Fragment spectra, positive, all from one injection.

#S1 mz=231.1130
82.066 10 C5H8N+
86.061 10 C4H8NO+
113.071 13 C5H9N2O+
169.076 19 C11H9N2+
171.092 11 C11H11N2+
183.092 16 C12H11N2+
189.102 26 C11H13N2O+
213.102 84 C13H13N2O+
214.050 33
231.113 100 C13H15N2O2+ (precursor)
Annotation: Ion formula C13H15N2O2+; adduct and structure open. RT 2.2 min.

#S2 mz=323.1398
119.073 25 C8H9N+•
121.065 71 C8H9O+
130.065 21 C9H8N+
144.081 26 C10H10N+
158.060 74 C10H8NO+
160.076 18 C10H10NO+
197.129 24
203.118 73 C12H15N2O+
277.134 100 C18H17N2O+
323.139 66 C19H19N2O3+ (precursor)
Annotation: Ion formula C19H19N2O3+; adduct and structure open. RT 2.2 min.

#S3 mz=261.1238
70.066 90 C4H8N+ pyrrolinium (proline/pyrrolidine immonium)
98.061 26 C5H8NO+
107.050 32 C7H7O+ hydroxybenzyl
120.081 18
136.076 100 C8H10NO+ tyrosine immonium
154.074 8
155.081 15 C7H11N2O2+ (piece *C1N=C(O)C2CCCN2C1=O)
174.075 10
215.118 10
261.125 41 C14H17N2O3+ (precursor)
Annotation: Level 2: cyclo(tyrosyl-prolyl) | C14H16N2O3 | [M+H]+ | C1CCC2C(O)=NC(Cc3ccc(O)cc3)C(=O)N12. RT 2.1 min.

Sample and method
Species: Bacillus subtilis
Study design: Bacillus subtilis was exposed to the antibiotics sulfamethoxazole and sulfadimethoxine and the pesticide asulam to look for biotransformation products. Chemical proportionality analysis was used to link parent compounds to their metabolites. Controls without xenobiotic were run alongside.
This injection: treatment: sulfadimethoxine
Data set: ChemProp2-Xenobiotic Metabolism
Tags: xenobiotic, sulfamethoxazole, sulfadimethoxine, asulam
MassIVE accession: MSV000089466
